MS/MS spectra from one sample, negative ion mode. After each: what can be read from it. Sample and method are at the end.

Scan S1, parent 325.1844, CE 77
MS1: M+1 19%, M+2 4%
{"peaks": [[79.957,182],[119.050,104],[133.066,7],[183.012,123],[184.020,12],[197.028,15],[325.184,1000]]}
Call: Composition C18H29O3S-; not identified further. tR 0.6 min.
Fragment ions: 119.050 = C8H7O-; 133.066 = C9H9O- (loss of C9H20O2S); 183.012 = C8H7O3S- (loss of C10H22); 197.028 = C9H9O3S- (loss of C9H20); 325.184 = C18H29O3S- precursor

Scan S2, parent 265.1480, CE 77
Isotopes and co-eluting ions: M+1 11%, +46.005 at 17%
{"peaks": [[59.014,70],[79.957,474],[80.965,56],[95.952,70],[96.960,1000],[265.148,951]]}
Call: Dodecyl sulfate, CCCCCCCCCCCCOS(=O)(=O)O or a close isomer (C12H26O4S, [M-H]-). Likely class: Organic sulfuric acids and derivatives. tR 0.6 min.
Fragment ions: 59.014 = C2H3O2-; 80.965 = HO3S- (loss of C12H24O); 96.960 = HO4S- (loss of C12H24); 265.148 = C12H25O4S- precursor
Chance of each structure for C12H26O4S [M-H]-: 91% Dodecyl sulfate, CCCCCCCCCCCCOS(=O)(=O)O; 9% none of these

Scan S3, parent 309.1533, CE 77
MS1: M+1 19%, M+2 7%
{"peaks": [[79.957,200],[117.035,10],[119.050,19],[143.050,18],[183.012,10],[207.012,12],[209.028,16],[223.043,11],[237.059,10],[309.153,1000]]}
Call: C17H25O3S- fits the precursor and fragments; [M-H]- of C17H26O3S. Structure not assigned. tR 0.6 min.
Fragment ions: 117.035 = C8H5O- (loss of C9H20O2S); 119.050 = C8H7O- (loss of C9H18O2S); 143.050 = C10H7O- (loss of C7H18O2S); 183.012 = C8H7O3S- (loss of C9H18); 209.028 = C10H9O3S- (loss of C7H16); 223.043 = C11H11O3S- (loss of C6H14); 237.059 = C12H13O3S- (loss of C5H12); 309.153 = C17H25O3S- precursor

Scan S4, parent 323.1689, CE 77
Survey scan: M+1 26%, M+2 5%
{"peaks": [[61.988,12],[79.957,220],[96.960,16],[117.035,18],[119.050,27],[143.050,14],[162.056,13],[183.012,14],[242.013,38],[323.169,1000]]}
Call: C18H27O3S-; most likely C18H28O3S as [M-H]-. No structure assigned. tR 0.6 min.
Fragment ions: 117.035 = C8H5O-; 119.050 = C8H7O-; 143.050 = C10H7O- (loss of C8H20O2S); 183.012 = C8H7O3S- (loss of C10H20); 323.169 = C18H27O3S- precursor

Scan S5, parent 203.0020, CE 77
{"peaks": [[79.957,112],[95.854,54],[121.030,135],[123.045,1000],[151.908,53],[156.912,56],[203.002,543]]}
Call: C7H7O5S-; most likely C7H8O5S as [M-H]-. No structure assigned. Likely class: Organic sulfuric acids and derivatives. tR 0.6 min.
Fragment ions: 121.030 = C7H5O2- (loss of H2O3S); 123.045 = C7H7O2- (loss of SO3); 203.002 = C7H7O5S- precursor
Chance of each structure for C7H8O5S [M-H]-: 7% [3-(hydroxymethyl)phenyl] hydrogen sulfate, O=S(=O)(O)Oc1cccc(CO)c1 (in silico); 6% O=S(=O)(O)Oc1ccccc1CO (in silico); 3% [4-(hydroxymethyl)phenyl] hydrogen sulfate, O=S(=O)(O)Oc1ccc(CO)cc1 (in silico); 84% none of these

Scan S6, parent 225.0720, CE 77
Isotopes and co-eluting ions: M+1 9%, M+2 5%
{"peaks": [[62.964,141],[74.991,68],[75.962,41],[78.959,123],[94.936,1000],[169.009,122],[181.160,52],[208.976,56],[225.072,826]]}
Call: C8H18O3PS-; most likely C8H19O3PS as [M-H]-. No structure assigned. Likely class: Organic phosphoric acids and derivatives. tR 0.6 min.
Fragment ions: 78.959 = O3P- (loss of C8H18S); 169.009 = C4H10O3PS- (loss of C4H8); 225.072 = C8H18O3PS- precursor
Chance of each structure for C8H19O3PS [M-H]-: 44% CCCCOP(O)(=S)OCCCC; 6% CC(C)COP(O)(=S)OCC(C)C; 50% none of these

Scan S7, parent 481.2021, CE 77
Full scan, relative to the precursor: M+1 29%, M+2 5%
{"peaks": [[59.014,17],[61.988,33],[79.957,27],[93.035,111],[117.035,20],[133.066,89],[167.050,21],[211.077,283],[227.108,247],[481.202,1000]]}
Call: Composition C31H29O5-; not identified further. Likely class: Benzene and substituted derivatives. tR 0.7 min.
Fragment ions: 59.014 = C2H3O2-; 93.035 = C6H5O-; 117.035 = C8H5O-; 133.066 = C9H9O-; 167.050 = C12H7O-; 211.077 = C14H11O2-; 227.108 = C15H15O2-; 481.202 = C31H29O5- precursor

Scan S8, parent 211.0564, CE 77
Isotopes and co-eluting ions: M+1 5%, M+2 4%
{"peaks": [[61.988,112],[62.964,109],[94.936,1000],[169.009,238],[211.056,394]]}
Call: Composition C7H16O3PS-; not identified further. tR 0.7 min.
Fragment ions: 169.009 = C4H10O3PS- (loss of C3H6); 211.056 = C7H16O3PS- precursor

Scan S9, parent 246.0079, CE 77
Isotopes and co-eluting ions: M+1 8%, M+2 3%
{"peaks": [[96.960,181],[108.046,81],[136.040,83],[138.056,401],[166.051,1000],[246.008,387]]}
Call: C8H8NO6S-; most likely C8H9NO6S as [M-H]-. No structure assigned. tR 0.7 min.
Fragment ions: 96.960 = HO4S- (loss of C8H7NO2); 108.046 = C6H6NO- (loss of C2H2O5S); 136.040 = C7H6NO2- (loss of CH2O4S); 138.056 = C7H8NO2- (loss of CO4S); 166.051 = C8H8NO3- (loss of SO3); 246.008 = C8H8NO6S- precursor
Chance of each structure for C8H9NO6S [M-H]-: 14% Cc1ncc(CO)c(C=O)c1OS(=O)(=O)O; 86% none of these

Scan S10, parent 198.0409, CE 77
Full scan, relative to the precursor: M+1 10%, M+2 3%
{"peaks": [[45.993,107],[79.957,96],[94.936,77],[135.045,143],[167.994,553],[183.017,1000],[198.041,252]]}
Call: C8H8NO5-; most likely C8H9NO5 as [M-H]-. No structure assigned. tR 0.7 min.
Fragment ions: 183.017 = C7H5NO5-•; 198.041 = C8H8NO5- precursor
Chance of each structure for C8H9NO5 [M-H]-: 10% 2,6-dimethoxy-4-nitrophenol, COc1cc([N+](=O)[O-])cc(OC)c1O; 3% 2,3-dimethoxy-4-nitrophenol, COc1c(O)ccc([N+](=O)[O-])c1OC; 87% none of these

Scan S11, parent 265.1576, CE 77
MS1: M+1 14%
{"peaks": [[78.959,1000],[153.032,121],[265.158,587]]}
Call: C12H26O4P-; most likely C12H27O4P as [M-H]-. No structure assigned. Likely class: Organic phosphoric acids and derivatives. tR 0.7 min.
Fragment ions: 78.959 = O3P- (loss of C12H26O); 153.032 = C4H10O4P- (loss of C8H16); 265.158 = C12H26O4P- precursor
Chance of each structure for C12H27O4P [M-H]-: 26% Tributyl phosphate, CCCCOP(=O)(OCCCC)OCCCC; 8% butyl octyl hydrogen phosphate, CCCCCCCCOP(=O)(O)OCCCC; 66% none of these

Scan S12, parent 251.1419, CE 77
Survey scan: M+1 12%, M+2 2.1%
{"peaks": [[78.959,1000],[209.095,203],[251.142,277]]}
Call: C11H24O4P-; most likely C11H25O4P as [M-H]-. No structure assigned. Likely class: Organic phosphoric acids and derivatives. tR 0.7 min.
Fragment ions: 78.959 = O3P- (loss of C11H24O); 209.095 = C8H18O4P- (loss of C3H6); 251.142 = C11H24O4P- precursor
Chance of each structure for C11H25O4P [M-H]-: 17% octyl propan-2-yl hydrogen phosphate, CCCCCCCCOP(=O)(O)OC(C)C; 6% CCCCC(CC)COP(=O)(O)OC(C)C (in silico); 77% none of these

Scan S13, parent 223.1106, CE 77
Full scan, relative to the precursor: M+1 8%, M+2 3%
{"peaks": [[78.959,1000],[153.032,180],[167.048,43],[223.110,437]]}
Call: C9H20O4P-; most likely C9H21O4P as [M-H]-. No structure assigned. Likely class: Organic phosphoric acids and derivatives. tR 0.8 min.
Fragment ions: 78.959 = O3P- (loss of C9H20O); 153.032 = C4H10O4P- (loss of C5H10); 167.048 = C5H12O4P- (loss of C4H8); 223.110 = C9H20O4P- precursor

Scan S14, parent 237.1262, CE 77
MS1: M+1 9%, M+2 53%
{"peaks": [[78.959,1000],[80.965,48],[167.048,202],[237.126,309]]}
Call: C10H22O4P-; most likely C10H23O4P as [M-H]-. No structure assigned. Likely class: Organic phosphoric acids and derivatives. tR 0.8 min.
Fragment ions: 78.959 = O3P- (loss of C10H22O); 167.048 = C5H12O4P- (loss of C5H10); 237.126 = C10H22O4P- precursor

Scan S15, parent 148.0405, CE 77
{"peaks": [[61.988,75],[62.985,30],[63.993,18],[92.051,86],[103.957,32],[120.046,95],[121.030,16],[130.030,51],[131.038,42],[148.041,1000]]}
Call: Composition C8H6NO2-; not identified further. Likely class: Indoles and derivatives. tR 1.1 min.
Fragment ions: 92.051 = C6H6N- (loss of C2O2); 120.046 = C7H6NO- (loss of CO); 121.030 = C7H5O2- (loss of HCN); 131.038 = C8H5NO-•; 148.041 = C8H6NO2- precursor

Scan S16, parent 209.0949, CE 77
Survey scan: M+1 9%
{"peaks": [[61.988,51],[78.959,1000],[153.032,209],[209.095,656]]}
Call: C8H18O4P-; most likely C8H19O4P as [M-H]-. No structure assigned. Likely class: Organic phosphoric acids and derivatives. tR 1.2 min.
Fragment ions: 78.959 = O3P- (loss of C8H18O); 153.032 = C4H10O4P- (loss of C4H8); 209.095 = C8H18O4P- precursor
Chance of each structure for C8H19O4P [M-H]-: 18% ditert-butyl hydrogen phosphate, CC(C)(C)OP(=O)(O)OC(C)(C)C; 18% Di-n-butyl phosphate, CCCCOP(=O)(O)OCCCC; 64% none of these

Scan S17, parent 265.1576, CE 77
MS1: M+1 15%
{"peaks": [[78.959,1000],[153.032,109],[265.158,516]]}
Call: C12H26O4P-; most likely C12H27O4P as [M-H]-. No structure assigned. Likely class: Organic phosphoric acids and derivatives. tR 1.6 min.
Fragment ions: 78.959 = O3P- (loss of C12H26O); 153.032 = C4H10O4P- (loss of C8H16); 265.158 = C12H26O4P- precursor
Chance of each structure for C12H27O4P [M-H]-: 26% Tributyl phosphate, CCCCOP(=O)(OCCCC)OCCCC; 8% butyl octyl hydrogen phosphate, CCCCCCCCOP(=O)(O)OCCCC; 66% none of these

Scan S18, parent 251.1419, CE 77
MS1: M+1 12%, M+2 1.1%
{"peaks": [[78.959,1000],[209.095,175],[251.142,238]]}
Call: C11H24O4P-; most likely C11H25O4P as [M-H]-. No structure assigned. Likely class: Organic phosphoric acids and derivatives. tR 1.9 min.
Fragment ions: 78.959 = O3P- (loss of C11H24O); 209.095 = C8H18O4P- (loss of C3H6); 251.142 = C11H24O4P- precursor
Chance of each structure for C11H25O4P [M-H]-: 17% octyl propan-2-yl hydrogen phosphate, CCCCCCCCOP(=O)(O)OC(C)C; 6% CCCCC(CC)COP(=O)(O)OC(C)C (in silico); 77% none of these

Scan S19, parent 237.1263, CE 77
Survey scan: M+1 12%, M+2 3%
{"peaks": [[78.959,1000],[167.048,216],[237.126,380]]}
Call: C10H22O4P-; most likely C10H23O4P as [M-H]-. No structure assigned. tR 2.0 min.
Fragment ions: 78.959 = O3P- (loss of C10H22O); 167.048 = C5H12O4P- (loss of C5H10); 237.126 = C10H22O4P- precursor

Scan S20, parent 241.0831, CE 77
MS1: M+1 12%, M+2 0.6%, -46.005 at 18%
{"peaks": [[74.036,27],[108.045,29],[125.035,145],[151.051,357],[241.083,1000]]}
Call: Composition C10H13N2O5-; not identified further. Likely class: Pyrimidine nucleosides. tR 2.0 min.
Fragment ions: 108.045 = C6H6NO- (loss of C4H7NO4); 125.035 = C5H5N2O2- (loss of C5H8O3); 151.051 = C7H7N2O2- (loss of C3H6O3); 241.083 = C10H13N2O5- precursor

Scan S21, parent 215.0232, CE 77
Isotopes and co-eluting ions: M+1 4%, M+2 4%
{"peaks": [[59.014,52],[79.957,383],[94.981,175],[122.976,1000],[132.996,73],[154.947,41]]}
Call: C5H11O7S-; most likely C5H12O7S as [M-H]-. No structure assigned. tR 2.0 min.
Fragment ions: 59.014 = C2H3O2- (loss of C3H8O5S); 94.981 = CH3O3S- (loss of C4H8O4); 122.976 = C2H3O4S- (loss of C3H8O3); 132.996 = C4H5O3S- (loss of CH6O4)

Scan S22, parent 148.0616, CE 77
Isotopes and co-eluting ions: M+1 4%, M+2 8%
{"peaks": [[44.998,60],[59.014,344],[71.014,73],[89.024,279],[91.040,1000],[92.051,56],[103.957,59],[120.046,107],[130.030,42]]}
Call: C5H10NO4-; most likely C5H11NO4 as [M-H]-. No structure assigned. tR 2.1 min.
Fragment ions: 44.998 = CHO2- (loss of C4H9NO2); 59.014 = C2H3O2- (loss of C3H7NO2); 71.014 = C3H3O2- (loss of C2H7NO2); 89.024 = C3H5O3- (loss of C2H5NO); 91.040 = C3H7O3- (loss of C2H3NO)
Chance of each structure for C5H11NO4 [M-H]-: 17% N-(2,3-dihydroxypropoxymethyl)formamide, O=CNCOCC(O)CO; 6% 2,3-dihydroxypropyl N-methylcarbamate, CNC(=O)OCC(O)CO; 6% 1,3-dihydroxypropan-2-yl N-methylcarbamate, CNC(=O)OC(CO)CO; 71% none of these

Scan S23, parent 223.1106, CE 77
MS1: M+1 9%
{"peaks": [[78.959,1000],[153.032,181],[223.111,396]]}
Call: C9H20O4P-; most likely C9H21O4P as [M-H]-. No structure assigned. tR 2.1 min.
Fragment ions: 78.959 = O3P- (loss of C9H20O); 153.032 = C4H10O4P- (loss of C5H10); 223.111 = C9H20O4P- precursor

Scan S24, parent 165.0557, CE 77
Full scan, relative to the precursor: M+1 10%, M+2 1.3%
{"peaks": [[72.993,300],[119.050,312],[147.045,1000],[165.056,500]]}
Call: [M-H]-, C9H10O3, O=C(O)C(O)Cc1ccccc1, 3-phenyllactic acid [level 2] Ambiguous: Tropic acid (O=C(O)C(CO)c1ccccc1) fits too. tR 2.2 min.
Fragment ions: 72.993 = C2HO3- (loss of C7H8); 119.050 = C8H7O- (loss of CH2O2); 147.045 = C9H7O2- (loss of H2O)

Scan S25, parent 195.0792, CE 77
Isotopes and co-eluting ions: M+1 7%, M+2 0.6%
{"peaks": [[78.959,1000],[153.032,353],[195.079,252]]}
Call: C7H16O4P-; most likely C7H17O4P as [M-H]-. No structure assigned. Likely class: Organic phosphoric acids and derivatives. tR 2.2 min.
Fragment ions: 78.959 = O3P- (loss of C7H16O); 153.032 = C4H10O4P- (loss of C3H6); 195.079 = C7H16O4P- precursor
Chance of each structure for C7H17O4P [M-H]-: 34% 2-methylpropyl propan-2-yl hydrogen phosphate, CC(C)COP(=O)(O)OC(C)C; 5% butyl propan-2-yl hydrogen phosphate, CCCCOP(=O)(O)OC(C)C; 61% none of these

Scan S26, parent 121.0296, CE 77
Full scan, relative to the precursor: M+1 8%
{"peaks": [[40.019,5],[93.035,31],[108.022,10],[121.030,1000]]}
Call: C7H5O2-; most likely C7H6O2 as [M-H]-. No structure assigned. tR 2.2 min.
Fragment ions: 93.035 = C6H5O- (loss of CO); 108.022 = C6H4O2-•; 121.030 = C7H5O2- precursor
Chance of each structure for C7H6O2 [M-H]-: 30% 2-Hydroxybenzaldehyde, O=Cc1ccccc1O; 7% 3-Hydroxybenzaldehyde, O=Cc1cccc(O)c1; 63% none of these

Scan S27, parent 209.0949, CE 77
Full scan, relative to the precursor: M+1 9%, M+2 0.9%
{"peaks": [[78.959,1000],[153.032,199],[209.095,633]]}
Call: C8H18O4P-; most likely C8H19O4P as [M-H]-. No structure assigned. Likely class: Organic phosphoric acids and derivatives. tR 2.2 min.
Fragment ions: 78.959 = O3P- (loss of C8H18O); 153.032 = C4H10O4P- (loss of C4H8); 209.095 = C8H18O4P- precursor
Chance of each structure for C8H19O4P [M-H]-: 18% ditert-butyl hydrogen phosphate, CC(C)(C)OP(=O)(O)OC(C)(C)C; 18% Di-n-butyl phosphate, CCCCOP(=O)(O)OCCCC; 64% none of these

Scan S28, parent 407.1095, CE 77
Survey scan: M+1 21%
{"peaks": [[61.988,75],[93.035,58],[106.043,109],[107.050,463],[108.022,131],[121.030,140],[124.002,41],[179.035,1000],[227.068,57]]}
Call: Best formula C18H20N2O9 as [M-H]-; not identified further. tR 2.3 min.
Fragment ions: 93.035 = C6H5O-; 106.043 = C7H6O-•; 107.050 = C7H7O-; 108.022 = C6H4O2-•; 121.030 = C7H5O2-; 179.035 = C9H7O4-; 227.068 = C9H11N2O5- (loss of C9H8O4)

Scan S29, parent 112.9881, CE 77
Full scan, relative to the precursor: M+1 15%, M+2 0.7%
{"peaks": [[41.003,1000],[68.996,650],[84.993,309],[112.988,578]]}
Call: C4HO4-; most likely C4H2O4 as [M-H]-. No structure assigned. tR 2.5 min.
Fragment ions: 41.003 = C2HO- (loss of C2O3); 84.993 = C3HO3- (loss of CO); 112.988 = C4HO4- precursor
Chance of each structure for C4H2O4 [M-H]-: 12% 1,4-dioxine-2,3-dione, O=c1occoc1=O; 9% O=C1C=C(O)OC1=O (in silico); 9% 4-hydroxyfuran-2,3-dione, O=C1OC=C(O)C1=O; 70% none of these

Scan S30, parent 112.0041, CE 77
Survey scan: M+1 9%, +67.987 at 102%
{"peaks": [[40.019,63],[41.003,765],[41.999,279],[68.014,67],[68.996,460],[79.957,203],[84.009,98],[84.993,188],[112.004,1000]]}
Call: Composition C4H2NO3-; not identified further. tR 2.7 min.
Fragment ions: 40.019 = C2H2N- (loss of C2O3); 41.003 = C2HO- (loss of C2HNO2); 41.999 = CNO- (loss of C3H2O2); 68.014 = C3H2NO- (loss of CO2); 84.009 = C3H2NO2- (loss of CO); 84.993 = C3HO3- (loss of HCN); 112.004 = C4H2NO3- precursor

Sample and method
Organism or sample type: Mus musculus
Mass spectrometer: Thermo orbitrap exploris 240
Preparation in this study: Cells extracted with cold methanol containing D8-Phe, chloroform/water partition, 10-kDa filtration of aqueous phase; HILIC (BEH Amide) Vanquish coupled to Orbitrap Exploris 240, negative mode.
Material: differentiated brown adipocytes
Genotype: control (empty vector)
Time: 24 h
Treatment: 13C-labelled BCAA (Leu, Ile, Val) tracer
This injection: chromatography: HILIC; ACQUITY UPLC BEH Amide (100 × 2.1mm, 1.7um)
Project: 13C BCAA tracing in differentiated brown adipocyte
